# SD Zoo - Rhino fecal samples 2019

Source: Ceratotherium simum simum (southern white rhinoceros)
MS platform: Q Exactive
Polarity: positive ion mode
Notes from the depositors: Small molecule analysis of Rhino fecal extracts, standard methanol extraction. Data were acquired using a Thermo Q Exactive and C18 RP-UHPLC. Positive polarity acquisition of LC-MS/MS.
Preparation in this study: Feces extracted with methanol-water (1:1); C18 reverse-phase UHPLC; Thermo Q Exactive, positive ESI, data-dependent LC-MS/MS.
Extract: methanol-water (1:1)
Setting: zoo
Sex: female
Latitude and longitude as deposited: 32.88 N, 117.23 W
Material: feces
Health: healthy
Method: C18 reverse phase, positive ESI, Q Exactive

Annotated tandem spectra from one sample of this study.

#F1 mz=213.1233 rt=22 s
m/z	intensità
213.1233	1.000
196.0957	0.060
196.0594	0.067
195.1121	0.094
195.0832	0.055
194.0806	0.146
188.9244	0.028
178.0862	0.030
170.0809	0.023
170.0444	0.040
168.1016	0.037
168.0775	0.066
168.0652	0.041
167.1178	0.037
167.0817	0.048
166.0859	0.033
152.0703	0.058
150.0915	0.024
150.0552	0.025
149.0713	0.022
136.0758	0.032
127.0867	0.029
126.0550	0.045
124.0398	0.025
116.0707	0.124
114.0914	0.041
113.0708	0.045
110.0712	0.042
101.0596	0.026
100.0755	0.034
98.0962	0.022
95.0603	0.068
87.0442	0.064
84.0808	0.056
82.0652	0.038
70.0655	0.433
Likely formula C10H16N2O3 ([M+H]+, ion C10H17N2O3+). Likely class: Carboxylic acids and derivatives. Estimated probability 0.96.
Structure candidates for C10H16N2O3 [M+H]+, most likely first: 0.45 Pro-Pro, O=C(O)C1CCCN1C(=O)C1CCCN1 | 0.55 something else
Peak formulas, by exact mass: 213.1233: C10H17N2O3+ (precursor) | 195.1121: C10H15N2O2+ | 178.0862: C10H12NO2+ | 170.0809: C8H12NO3+ | 168.1016: C9H14NO2+ | 168.0775: C9H12O3+• | 168.0652: C8H10NO3+ | 167.1178: C9H15N2O+ | 167.0817: C8H11N2O2+ | 166.0859: C9H12NO2+ | 152.0703: C8H10NO2+ | 150.0915: C9H12NO+ | 150.0552: C8H8NO2+ | 149.0713: C8H9N2O+ | 136.0758: C8H10NO+ | 127.0867: C6H11N2O+ | 126.0550: C6H8NO2+ | 124.0398: C6H6NO2+ | 116.0707: C5H10NO2+ | 114.0914: C6H12NO+ | 113.0708: C5H9N2O+ | 101.0596: C5H9O2+ | 100.0755: C5H10NO+ | 98.0962: C6H12N+ | 95.0603: C5H7N2+ | 87.0442: C4H7O2+ | 84.0808: C5H10N+ | 82.0652: C5H8N+ | 70.0655: C4H8N+

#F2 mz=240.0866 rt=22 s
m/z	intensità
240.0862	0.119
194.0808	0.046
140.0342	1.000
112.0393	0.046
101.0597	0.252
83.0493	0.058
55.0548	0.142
Likely formula C11H13NO5 ([M+H]+, ion C11H14NO5+). Likely class: Pyridines and derivatives. Estimated probability 0.95.
Peak formulas, by exact mass: 240.0862: C11H14NO5+ (precursor) | 194.0808: C10H12NO3+ | 140.0342: C6H6NO3+ | 112.0393: C5H6NO2+ | 101.0597: C5H9O2+ | 83.0493: C5H7O+ | 55.0548: C4H7+

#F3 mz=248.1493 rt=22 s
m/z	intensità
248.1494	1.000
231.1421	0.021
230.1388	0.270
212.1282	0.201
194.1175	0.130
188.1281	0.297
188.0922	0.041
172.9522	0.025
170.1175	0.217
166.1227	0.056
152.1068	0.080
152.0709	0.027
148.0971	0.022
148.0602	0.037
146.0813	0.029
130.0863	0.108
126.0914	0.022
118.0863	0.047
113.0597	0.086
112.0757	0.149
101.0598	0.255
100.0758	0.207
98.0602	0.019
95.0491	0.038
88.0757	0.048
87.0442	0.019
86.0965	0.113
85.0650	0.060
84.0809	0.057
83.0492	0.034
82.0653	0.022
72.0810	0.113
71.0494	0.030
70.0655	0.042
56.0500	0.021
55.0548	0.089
Likely formula C11H21NO5 ([M+H]+, ion C11H22NO5+). Estimated probability 0.98.
Peak formulas, by exact mass: 248.1494: C11H22NO5+ (precursor) | 230.1388: C11H20NO4+ | 212.1282: C11H18NO3+ | 194.1175: C11H16NO2+ | 188.1281: C9H18NO3+ | 188.0922: C8H14NO4+ | 170.1175: C9H16NO2+ | 166.1227: C10H16NO+ | 152.1068: C9H14NO+ | 152.0709: C8H10NO2+ | 148.0971: C6H14NO3+ | 148.0602: C5H10NO4+ | 146.0813: C6H12NO3+ | 130.0863: C6H12NO2+ | 126.0914: C7H12NO+ | 118.0863: C5H12NO2+ | 113.0597: C6H9O2+ | 112.0757: C6H10NO+ | 101.0598: C5H9O2+ | 100.0758: C5H10NO+ | 98.0602: C5H8NO+ | 95.0491: C6H7O+ | 88.0757: C4H10NO+ | 87.0442: C4H7O2+ | 86.0965: C5H12N+ | 85.0650: C5H9O+ | 84.0809: C5H10N+ | 83.0492: C5H7O+ | 82.0653: C5H8N+ | 72.0810: C4H10N+ | 71.0494: C4H7O+ | 70.0655: C4H8N+ | 56.0500: C3H6N+ | 55.0548: C4H7+

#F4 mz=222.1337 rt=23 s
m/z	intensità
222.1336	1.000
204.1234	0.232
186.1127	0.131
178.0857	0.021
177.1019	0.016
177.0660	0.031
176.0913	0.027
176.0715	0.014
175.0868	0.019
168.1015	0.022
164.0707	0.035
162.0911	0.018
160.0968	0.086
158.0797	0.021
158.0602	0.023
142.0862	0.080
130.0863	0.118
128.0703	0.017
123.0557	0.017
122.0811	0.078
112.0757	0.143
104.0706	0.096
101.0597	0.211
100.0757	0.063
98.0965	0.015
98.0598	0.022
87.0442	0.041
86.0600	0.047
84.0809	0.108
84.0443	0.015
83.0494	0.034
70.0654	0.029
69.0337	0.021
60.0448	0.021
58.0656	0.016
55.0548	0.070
Likely formula C9H19NO5 ([M+H]+, ion C9H20NO5+). Estimated probability 0.95.
Structure candidates for C9H19NO5 [M+H]+, most likely first: 0.17 O=C(O)CCCCNCC(O)C(O)CO (in silico) | 0.06 O=C(O)CCCCNC(CO)(CO)CO | 0.03 OCCC(CCO)=NC(CO)(CO)CO | 0.74 something else
Peak formulas, by exact mass: 222.1336: C9H20NO5+ (precursor) | 204.1234: C9H18NO4+ | 186.1127: C9H16NO3+ | 176.0913: C7H14NO4+ | 168.1015: C9H14NO2+ | 160.0968: C7H14NO3+ | 142.0862: C7H12NO2+ | 130.0863: C6H12NO2+ | 128.0703: C6H10NO2+ | 122.0811: C4H12NO3+ | 112.0757: C6H10NO+ | 104.0706: C4H10NO2+ | 101.0597: C5H9O2+ | 100.0757: C5H10NO+ | 98.0965: C6H12N+ | 98.0598: C5H8NO+ | 87.0442: C4H7O2+ | 86.0600: C4H8NO+ | 84.0809: C5H10N+ | 84.0443: C4H6NO+ | 83.0494: C5H7O+ | 70.0654: C4H8N+ | 69.0337: C4H5O+ | 60.0448: C2H6NO+ | 58.0656: C3H8N+ | 55.0548: C4H7+

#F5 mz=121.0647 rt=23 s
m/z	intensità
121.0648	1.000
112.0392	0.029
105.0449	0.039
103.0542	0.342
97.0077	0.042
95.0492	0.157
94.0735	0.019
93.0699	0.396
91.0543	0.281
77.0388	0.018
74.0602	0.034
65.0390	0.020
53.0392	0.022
The ion is C8H9O+. Estimated probability 1.00.
Peak formulas, by exact mass: 121.0648: C8H9O+ (precursor) | 103.0542: C8H7+ | 95.0492: C6H7O+ | 93.0699: C7H9+ | 91.0543: C7H7+ | 77.0388: C6H5+ | 65.0390: C5H5+ | 53.0392: C4H5+

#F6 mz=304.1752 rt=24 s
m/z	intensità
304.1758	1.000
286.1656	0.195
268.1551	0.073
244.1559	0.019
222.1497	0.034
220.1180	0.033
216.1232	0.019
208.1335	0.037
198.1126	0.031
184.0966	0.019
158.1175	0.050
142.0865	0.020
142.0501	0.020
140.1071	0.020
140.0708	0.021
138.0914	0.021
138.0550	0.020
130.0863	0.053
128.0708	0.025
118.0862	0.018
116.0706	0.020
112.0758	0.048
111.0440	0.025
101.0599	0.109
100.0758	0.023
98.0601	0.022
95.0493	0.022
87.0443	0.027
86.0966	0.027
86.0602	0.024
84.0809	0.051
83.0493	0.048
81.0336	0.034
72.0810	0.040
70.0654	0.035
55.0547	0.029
The ion is C14H26NO6+. Estimated probability 0.99.
Peak formulas, by exact mass: 304.1758: C14H26NO6+ (precursor) | 286.1656: C14H24NO5+ | 268.1551: C14H22NO4+ | 222.1497: C13H20NO2+ | 220.1180: C9H18NO5+ | 216.1232: C10H18NO4+ | 208.1335: C12H18NO2+ | 198.1126: C10H16NO3+ | 184.0966: C9H14NO3+ | 158.1175: C8H16NO2+ | 142.0865: C7H12NO2+ | 142.0501: C6H8NO3+ | 140.1071: C8H14NO+ | 140.0708: C7H10NO2+ | 138.0914: C8H12NO+ | 138.0550: C7H8NO2+ | 130.0863: C6H12NO2+ | 128.0708: C6H10NO2+ | 118.0862: C5H12NO2+ | 116.0706: C5H10NO2+ | 112.0758: C6H10NO+ | 111.0440: C6H7O2+ | 101.0599: C5H9O2+ | 100.0758: C5H10NO+ | 98.0601: C5H8NO+ | 95.0493: C6H7O+ | 87.0443: C4H7O2+ | 86.0966: C5H12N+ | 86.0602: C4H8NO+ | 84.0809: C5H10N+ | 83.0493: C5H7O+ | 81.0336: C5H5O+ | 72.0810: C4H10N+ | 70.0654: C4H8N+ | 55.0547: C4H7+

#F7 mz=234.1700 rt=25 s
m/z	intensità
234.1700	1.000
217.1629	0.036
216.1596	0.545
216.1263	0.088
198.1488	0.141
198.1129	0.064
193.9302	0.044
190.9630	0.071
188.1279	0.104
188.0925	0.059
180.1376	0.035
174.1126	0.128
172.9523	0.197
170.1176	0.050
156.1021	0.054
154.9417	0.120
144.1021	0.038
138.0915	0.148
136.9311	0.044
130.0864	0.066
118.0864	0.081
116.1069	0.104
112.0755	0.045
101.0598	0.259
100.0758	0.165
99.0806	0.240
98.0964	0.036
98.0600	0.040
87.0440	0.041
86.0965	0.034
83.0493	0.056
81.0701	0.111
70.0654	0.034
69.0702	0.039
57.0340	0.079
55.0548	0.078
Likely formula C11H23NO4 ([M+H]+, ion C11H24NO4+). Estimated probability 0.72.
Peak formulas, by exact mass: 234.1700: C11H24NO4+ (precursor) | 216.1596: C11H22NO3+ | 198.1488: C11H20NO2+ | 188.1279: C9H18NO3+ | 180.1376: C11H18NO+ | 174.1126: C8H16NO3+ | 170.1176: C9H16NO2+ | 156.1021: C8H14NO2+ | 144.1021: C7H14NO2+ | 138.0915: C8H12NO+ | 130.0864: C6H12NO2+ | 118.0864: C5H12NO2+ | 116.1069: C6H14NO+ | 112.0755: C6H10NO+ | 101.0598: C5H9O2+ | 100.0758: C5H10NO+ | 99.0806: C6H11O+ | 98.0964: C6H12N+ | 98.0600: C5H8NO+ | 87.0440: C4H7O2+ | 86.0965: C5H12N+ | 83.0493: C5H7O+ | 81.0701: C6H9+ | 70.0654: C4H8N+ | 69.0702: C5H9+ | 57.0340: C3H5O+ | 55.0548: C4H7+

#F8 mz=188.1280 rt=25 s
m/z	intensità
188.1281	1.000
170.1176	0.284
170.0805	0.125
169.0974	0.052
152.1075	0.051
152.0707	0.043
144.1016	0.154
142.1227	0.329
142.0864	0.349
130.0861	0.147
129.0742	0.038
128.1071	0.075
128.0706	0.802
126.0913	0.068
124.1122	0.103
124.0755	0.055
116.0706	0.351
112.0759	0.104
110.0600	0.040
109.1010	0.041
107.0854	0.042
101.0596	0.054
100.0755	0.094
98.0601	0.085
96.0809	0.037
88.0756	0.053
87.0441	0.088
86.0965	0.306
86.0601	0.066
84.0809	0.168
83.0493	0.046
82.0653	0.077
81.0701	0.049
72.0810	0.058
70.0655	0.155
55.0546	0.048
The ion is C9H18NO3+. Estimated probability 1.00.
Peak formulas, by exact mass: 188.1281: C9H18NO3+ (precursor) | 170.1176: C9H16NO2+ | 152.1075: C9H14NO+ | 144.1016: C7H14NO2+ | 142.1227: C8H16NO+ | 142.0864: C7H12NO2+ | 130.0861: C6H12NO2+ | 128.1071: C7H14NO+ | 128.0706: C6H10NO2+ | 126.0913: C7H12NO+ | 124.1122: C8H14N+ | 124.0755: C7H10NO+ | 116.0706: C5H10NO2+ | 112.0759: C6H10NO+ | 110.0600: C6H8NO+ | 109.1010: C8H13+ | 107.0854: C8H11+ | 101.0596: C5H9O2+ | 100.0755: C5H10NO+ | 98.0601: C5H8NO+ | 96.0809: C6H10N+ | 88.0756: C4H10NO+ | 87.0441: C4H7O2+ | 86.0965: C5H12N+ | 86.0601: C4H8NO+ | 84.0809: C5H10N+ | 83.0493: C5H7O+ | 82.0653: C5H8N+ | 81.0701: C6H9+ | 72.0810: C4H10N+ | 70.0655: C4H8N+ | 55.0546: C4H7+

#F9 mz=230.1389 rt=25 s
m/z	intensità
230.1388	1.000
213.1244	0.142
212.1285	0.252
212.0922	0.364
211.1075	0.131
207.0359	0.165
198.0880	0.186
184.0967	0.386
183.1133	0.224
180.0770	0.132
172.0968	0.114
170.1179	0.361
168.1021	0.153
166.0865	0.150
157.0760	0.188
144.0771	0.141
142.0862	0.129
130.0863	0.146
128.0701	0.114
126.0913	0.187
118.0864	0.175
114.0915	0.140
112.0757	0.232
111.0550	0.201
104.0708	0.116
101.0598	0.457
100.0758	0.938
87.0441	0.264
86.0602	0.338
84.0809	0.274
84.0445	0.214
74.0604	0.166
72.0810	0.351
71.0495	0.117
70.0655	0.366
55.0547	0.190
The ion is C11H20NO4+. Estimated probability 0.99.
Peak formulas, by exact mass: 230.1388: C11H20NO4+ (precursor) | 212.1285: C11H18NO3+ | 198.0880: C10H14O4+• | 184.0967: C9H14NO3+ | 172.0968: C8H14NO3+ | 170.1179: C9H16NO2+ | 168.1021: C9H14NO2+ | 166.0865: C9H12NO2+ | 142.0862: C7H12NO2+ | 130.0863: C6H12NO2+ | 128.0701: C6H10NO2+ | 126.0913: C7H12NO+ | 118.0864: C5H12NO2+ | 114.0915: C6H12NO+ | 112.0757: C6H10NO+ | 104.0708: C4H10NO2+ | 101.0598: C5H9O2+ | 100.0758: C5H10NO+ | 87.0441: C4H7O2+ | 86.0602: C4H8NO+ | 84.0809: C5H10N+ | 84.0445: C4H6NO+ | 74.0604: C3H8NO+ | 72.0810: C4H10N+ | 71.0495: C4H7O+ | 70.0655: C4H8N+ | 55.0547: C4H7+

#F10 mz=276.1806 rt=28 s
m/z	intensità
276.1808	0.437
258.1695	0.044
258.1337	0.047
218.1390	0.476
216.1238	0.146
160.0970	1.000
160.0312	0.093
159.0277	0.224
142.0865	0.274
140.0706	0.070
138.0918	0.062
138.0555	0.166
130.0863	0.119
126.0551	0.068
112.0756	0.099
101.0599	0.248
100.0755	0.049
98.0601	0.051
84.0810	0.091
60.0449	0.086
Likely formula C13H25NO5 ([M+H]+, ion C13H26NO5+). Estimated probability 0.77.
Peak formulas, by exact mass: 276.1808: C13H26NO5+ (precursor) | 258.1695: C13H24NO4+ | 218.1390: C10H20NO4+ | 216.1238: C10H18NO4+ | 160.0970: C7H14NO3+ | 142.0865: C7H12NO2+ | 140.0706: C7H10NO2+ | 138.0918: C8H12NO+ | 138.0555: C7H8NO2+ | 130.0863: C6H12NO2+ | 126.0551: C6H8NO2+ | 112.0756: C6H10NO+ | 101.0599: C5H9O2+ | 100.0755: C5H10NO+ | 98.0601: C5H8NO+ | 84.0810: C5H10N+ | 60.0449: C2H6NO+

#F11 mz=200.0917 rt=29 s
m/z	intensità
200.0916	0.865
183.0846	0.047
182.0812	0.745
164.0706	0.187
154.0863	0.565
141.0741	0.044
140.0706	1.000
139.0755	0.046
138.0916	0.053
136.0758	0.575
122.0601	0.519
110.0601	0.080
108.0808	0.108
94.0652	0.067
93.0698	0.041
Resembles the [M+H]+ spectrum of Hydroxyphenyllactic acid (O=C(O)C(O)Cc1ccc(O)cc1, m/z 183.0652); the precursor differs by +H3N. 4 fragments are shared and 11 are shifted. Ion formula C9H14NO4+. The formula is firmer than the structure.
Peak formulas, by exact mass: 200.0916: C9H14NO4+ (precursor) | 182.0812: C9H12NO3+ | 164.0706: C9H10NO2+ | 154.0863: C8H12NO2+ | 140.0706: C7H10NO2+ | 136.0758: C8H10NO+ | 122.0601: C7H8NO+ | 108.0808: C7H10N+ | 93.0698: C7H9+

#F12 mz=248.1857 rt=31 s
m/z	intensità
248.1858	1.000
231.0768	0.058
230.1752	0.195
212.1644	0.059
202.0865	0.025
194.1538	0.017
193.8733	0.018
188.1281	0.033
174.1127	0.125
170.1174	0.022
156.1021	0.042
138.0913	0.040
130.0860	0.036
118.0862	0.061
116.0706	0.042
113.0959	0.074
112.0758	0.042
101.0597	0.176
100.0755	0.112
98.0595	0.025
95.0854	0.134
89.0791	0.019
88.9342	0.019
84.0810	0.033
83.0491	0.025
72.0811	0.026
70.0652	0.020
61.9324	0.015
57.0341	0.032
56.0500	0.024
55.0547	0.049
The ion is C12H26NO4+. Estimated probability 0.95.
Peak formulas, by exact mass: 248.1858: C12H26NO4+ (precursor) | 230.1752: C12H24NO3+ | 212.1644: C12H22NO2+ | 194.1538: C12H20NO+ | 188.1281: C9H18NO3+ | 174.1127: C8H16NO3+ | 170.1174: C9H16NO2+ | 130.0860: C6H12NO2+ | 118.0862: C5H12NO2+ | 116.0706: C5H10NO2+ | 113.0959: C7H13O+ | 112.0758: C6H10NO+ | 101.0597: C5H9O2+ | 100.0755: C5H10NO+ | 98.0595: C5H8NO+ | 95.0854: C7H11+ | 84.0810: C5H10N+ | 83.0491: C5H7O+ | 72.0811: C4H10N+ | 70.0652: C4H8N+ | 57.0341: C3H5O+ | 56.0500: C3H6N+ | 55.0547: C4H7+

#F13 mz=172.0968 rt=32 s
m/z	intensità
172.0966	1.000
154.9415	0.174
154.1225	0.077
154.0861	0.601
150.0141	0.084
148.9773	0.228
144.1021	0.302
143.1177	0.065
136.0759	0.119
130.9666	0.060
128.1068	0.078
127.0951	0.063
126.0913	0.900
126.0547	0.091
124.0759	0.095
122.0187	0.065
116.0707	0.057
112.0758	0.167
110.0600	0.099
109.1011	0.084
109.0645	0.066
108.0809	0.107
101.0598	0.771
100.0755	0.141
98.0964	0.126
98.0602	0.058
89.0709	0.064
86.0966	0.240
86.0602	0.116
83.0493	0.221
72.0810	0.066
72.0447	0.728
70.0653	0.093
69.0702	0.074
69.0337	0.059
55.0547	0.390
Likely formula C8H13NO3 ([M+H]+, ion C8H14NO3+). Estimated probability 0.83.
Peak formulas, by exact mass: 172.0966: C8H14NO3+ (precursor) | 154.0861: C8H12NO2+ | 144.1021: C7H14NO2+ | 136.0759: C8H10NO+ | 128.1068: C7H14NO+ | 126.0913: C7H12NO+ | 126.0547: C6H8NO2+ | 124.0759: C7H10NO+ | 116.0707: C5H10NO2+ | 112.0758: C6H10NO+ | 110.0600: C6H8NO+ | 109.0645: C7H9O+ | 108.0809: C7H10N+ | 101.0598: C5H9O2+ | 100.0755: C5H10NO+ | 98.0964: C6H12N+ | 98.0602: C5H8NO+ | 86.0966: C5H12N+ | 86.0602: C4H8NO+ | 83.0493: C5H7O+ | 72.0810: C4H10N+ | 72.0447: C3H6NO+ | 70.0653: C4H8N+ | 69.0702: C5H9+ | 69.0337: C4H5O+ | 55.0547: C4H7+

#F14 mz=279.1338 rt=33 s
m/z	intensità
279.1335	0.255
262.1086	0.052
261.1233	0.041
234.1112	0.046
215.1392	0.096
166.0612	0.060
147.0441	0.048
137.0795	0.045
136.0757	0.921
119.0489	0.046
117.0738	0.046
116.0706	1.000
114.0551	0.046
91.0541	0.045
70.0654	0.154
[M+H]+, C14H18N2O4, NC(Cc1ccc(O)cc1)C(=O)N1CCCC1C(=O)O, tyrosyl-proline [level 2] No standard was run, so an isomer is possible. Class: Carboxylic acids and derivatives.
Peak formulas, by exact mass: 279.1335: C14H19N2O4+ (precursor) | 147.0441: C9H7O2+ | 136.0757: C8H10NO+ tyrosine immonium | 119.0489: C8H7O+ | 116.0706: C5H10NO2+ | 114.0551: C5H8NO2+ | 91.0541: C7H7+ benzyl/tropylium | 70.0654: C4H8N+ pyrrolinium (proline/pyrrolidine immonium)

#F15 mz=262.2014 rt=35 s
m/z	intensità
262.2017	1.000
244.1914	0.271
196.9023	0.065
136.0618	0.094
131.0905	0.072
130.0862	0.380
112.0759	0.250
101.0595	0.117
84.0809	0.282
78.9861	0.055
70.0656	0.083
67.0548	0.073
Likely formula C13H27NO4 ([M+H]+, ion C13H28NO4+). Estimated probability 0.71.
Peak formulas, by exact mass: 262.2017: C13H28NO4+ (precursor) | 244.1914: C13H26NO3+ | 130.0862: C6H12NO2+ | 112.0759: C6H10NO+ | 101.0595: C5H9O2+ | 84.0809: C5H10N+ | 70.0656: C4H8N+ | 67.0548: C5H7+

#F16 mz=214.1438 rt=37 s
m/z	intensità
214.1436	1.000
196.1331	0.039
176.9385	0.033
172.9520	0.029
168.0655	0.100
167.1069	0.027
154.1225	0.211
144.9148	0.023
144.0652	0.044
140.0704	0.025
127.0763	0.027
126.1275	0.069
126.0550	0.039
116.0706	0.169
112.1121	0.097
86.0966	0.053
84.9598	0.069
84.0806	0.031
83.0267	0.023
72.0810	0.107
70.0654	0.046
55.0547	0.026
The ion is C11H20NO3+. Estimated probability 0.99.
Peak formulas, by exact mass: 214.1436: C11H20NO3+ (precursor) | 196.1331: C11H18NO2+ | 167.1069: C10H15O2+ | 154.1225: C9H16NO+ | 144.0652: C6H10NO3+ | 140.0704: C7H10NO2+ | 127.0763: C7H11O2+ | 126.1275: C8H16N+ | 126.0550: C6H8NO2+ | 116.0706: C5H10NO2+ | 112.1121: C7H14N+ | 86.0966: C5H12N+ | 84.0806: C5H10N+ | 72.0810: C4H10N+ | 70.0654: C4H8N+ | 55.0547: C4H7+

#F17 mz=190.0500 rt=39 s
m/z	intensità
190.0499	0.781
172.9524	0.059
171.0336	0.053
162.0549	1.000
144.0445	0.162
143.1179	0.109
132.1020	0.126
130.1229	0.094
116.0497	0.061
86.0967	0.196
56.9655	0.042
Likely formula C10H7NO3 ([M+H]+, ion C10H8NO3+). Likely class: Quinolines and derivatives. Estimated probability 0.97.
Structure candidates for C10H7NO3 [M+H]+, most likely first: 0.30 Kynurenic acid, O=C(O)c1cc(=O)c2ccccc2[nH]1 | 0.09 8-hydroxy-2-quinolinecarboxylic acid, O=C(O)c1ccc2cccc(O)c2n1 | 0.61 something else
Peak formulas, by exact mass: 190.0499: C10H8NO3+ (precursor) | 162.0549: C9H8NO2+ | 144.0445: C9H6NO+ | 116.0497: C8H6N+

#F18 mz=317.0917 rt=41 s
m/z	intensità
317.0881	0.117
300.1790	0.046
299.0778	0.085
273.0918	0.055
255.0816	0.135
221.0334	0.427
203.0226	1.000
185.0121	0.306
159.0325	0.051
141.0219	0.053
Unknown.
